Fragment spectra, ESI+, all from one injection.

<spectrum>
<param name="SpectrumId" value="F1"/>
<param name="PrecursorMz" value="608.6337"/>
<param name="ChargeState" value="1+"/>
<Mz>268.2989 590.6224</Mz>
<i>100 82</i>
<label>"C18H38N+" "C40H80NO+"</label>
</spectrum>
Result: Ion formula C40H82NO2+; adduct and structure open.
Chance of each structure for C40H81NO2 [M+H]+: N-[(2S,3R)-3-hydroxyoctadecan-2-yl]docosanamide, CCCCCCCCCCCCCCCCCCCCCC(=O)NC(C)C(O)CCCCCCCCCCCCCCC, p=7%; 4-hydroxy-N,N-dioctadecylbutanamide, CCCCCCCCCCCCCCCCCCN(CCCCCCCCCCCCCCCCCC)C(=O)CCCO, p=3%; not listed, p=90%

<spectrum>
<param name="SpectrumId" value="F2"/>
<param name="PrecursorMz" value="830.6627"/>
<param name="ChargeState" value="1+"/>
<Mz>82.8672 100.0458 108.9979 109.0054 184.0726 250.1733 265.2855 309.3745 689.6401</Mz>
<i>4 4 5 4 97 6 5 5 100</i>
<label>"" "" "" "C2H6O3P+" "C5H15NO4P+" "" "" "" "C45H85O4+"</label>
</spectrum>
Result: Ion formula C47H93NO8P+; adduct and structure open. Likely class: Glycerophospholipids.

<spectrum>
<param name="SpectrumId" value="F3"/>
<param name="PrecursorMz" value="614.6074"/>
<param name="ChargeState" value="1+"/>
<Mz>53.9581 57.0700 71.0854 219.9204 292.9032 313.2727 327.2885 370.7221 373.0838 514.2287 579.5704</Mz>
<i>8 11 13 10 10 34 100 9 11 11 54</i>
<label>"" "C4H9+" "C5H11+" "" "" "C19H37O3+" "C20H39O3+" "" "" "" "C38H75O3+"</label>
</spectrum>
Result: Ion C38H80NO4+, likely [M+NH4]+ of C38H76O4; structure open. Likely class: Glycerolipids.

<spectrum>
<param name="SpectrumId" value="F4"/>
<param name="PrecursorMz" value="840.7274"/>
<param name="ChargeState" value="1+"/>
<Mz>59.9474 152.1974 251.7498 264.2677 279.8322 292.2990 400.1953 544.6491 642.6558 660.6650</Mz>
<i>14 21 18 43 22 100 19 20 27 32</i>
<label>"" "" "" "C18H34N+" "" "C20H38N+" "" "" "" "C44H86NO2+"</label>
</spectrum>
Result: Level 3: HexCer 44:1;O2 | C50H97NO8 | [M+H]+.

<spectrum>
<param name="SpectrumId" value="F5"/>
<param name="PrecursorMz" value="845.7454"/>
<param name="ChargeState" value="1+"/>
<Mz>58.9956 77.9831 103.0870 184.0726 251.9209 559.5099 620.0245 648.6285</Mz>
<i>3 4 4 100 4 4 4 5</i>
<label>"" "" "" "C5H15NO4P+" "" "" "" "C42H82NO3+"</label>
</spectrum>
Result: [M+H]+ of SM 44:0;O2, C49H101N2O6P (rule-based lipid annotation).

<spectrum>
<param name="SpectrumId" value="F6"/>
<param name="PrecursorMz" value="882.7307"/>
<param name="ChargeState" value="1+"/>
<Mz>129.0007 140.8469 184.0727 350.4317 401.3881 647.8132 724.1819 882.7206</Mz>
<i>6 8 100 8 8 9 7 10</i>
<label>"" "" "C5H15NO4P+" "" "" "" "" "C52H101NO7P+ precursor"</label>
</spectrum>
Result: [M+H]+ of PC O-44:3, C52H100NO7P (rule-based lipid annotation).

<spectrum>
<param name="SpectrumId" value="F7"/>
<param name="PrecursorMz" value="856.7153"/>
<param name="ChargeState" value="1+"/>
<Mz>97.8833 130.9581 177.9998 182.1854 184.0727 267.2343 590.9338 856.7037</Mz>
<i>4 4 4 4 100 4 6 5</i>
<label>"" "" "" "" "C5H15NO4P+" "" "" "C50H99NO7P+ precursor"</label>
</spectrum>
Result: Level 3: PC O-42:2 | C50H98NO7P | [M+H]+. Sum composition; the individual chains are not resolved.

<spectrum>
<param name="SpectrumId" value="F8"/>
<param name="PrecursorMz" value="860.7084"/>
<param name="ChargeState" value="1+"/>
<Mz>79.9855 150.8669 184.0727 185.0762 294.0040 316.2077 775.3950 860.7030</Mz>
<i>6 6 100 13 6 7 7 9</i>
<label>"" "" "C5H15NO4P+" "" "" "" "" "C49H99NO8P+ precursor"</label>
</spectrum>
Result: Fragments are those of a phosphatidylcholine. Mass fits PC 41:0, C49H98NO8P, as [M+H]+.

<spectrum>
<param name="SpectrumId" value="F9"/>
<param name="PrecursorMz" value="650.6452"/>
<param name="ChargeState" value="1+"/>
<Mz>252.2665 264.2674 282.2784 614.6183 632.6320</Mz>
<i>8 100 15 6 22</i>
<label>"" "C18H34N+" "C18H36NO+" "" "C42H82NO2+"</label>
</spectrum>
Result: Cer 18:1;O2/24:0, C42H83NO3, [M+H]+; ceramide by its class-specific fragments.

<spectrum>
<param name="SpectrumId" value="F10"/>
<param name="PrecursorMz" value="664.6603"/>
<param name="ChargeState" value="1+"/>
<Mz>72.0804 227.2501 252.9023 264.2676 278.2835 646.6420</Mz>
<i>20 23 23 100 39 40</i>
<label>"C4H10N+" "" "" "C18H34N+" "C19H36N+" ""</label>
</spectrum>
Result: Ion C43H86NO3+, likely [M+H]+ of C43H85NO3; structure open. Likely class: Sphingolipids.

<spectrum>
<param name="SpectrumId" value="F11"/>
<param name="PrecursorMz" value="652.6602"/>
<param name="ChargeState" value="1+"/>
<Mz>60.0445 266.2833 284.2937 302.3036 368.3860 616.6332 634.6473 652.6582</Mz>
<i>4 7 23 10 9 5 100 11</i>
<label>"" "C18H36N+" "C18H38NO+" "C18H40NO2+" "C24H50NO+" "" "C42H84NO2+" "C42H86NO3+ precursor"</label>
</spectrum>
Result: C42H85NO3, seen as [M+H]+: Cer 42:0;O2. Compound class: ceramide. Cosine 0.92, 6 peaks.

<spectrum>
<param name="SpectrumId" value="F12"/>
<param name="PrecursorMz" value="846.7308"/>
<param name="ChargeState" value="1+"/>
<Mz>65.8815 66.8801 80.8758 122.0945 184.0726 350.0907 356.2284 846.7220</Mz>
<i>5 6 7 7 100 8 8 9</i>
<label>"" "" "" "" "C5H15NO4P+" "" "" "C49H101NO7P+ precursor"</label>
</spectrum>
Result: [M+H]+ of PC O-41:0, C49H100NO7P (rule-based lipid annotation).

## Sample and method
Source: Homo sapiens
MS platform: Thermo Q Exactive Orbitrap
Extract: butanol-methanol 1:1
Material: prostate cancer cells
Strain: CWR22res
Genotype: THEM6 overexpression
Sample metadata: condition: CWR22res_T6_OE; chromatography: Reversed phase; Acquity CSH C18 (100 x 2.1mm, 1.7um)
Study: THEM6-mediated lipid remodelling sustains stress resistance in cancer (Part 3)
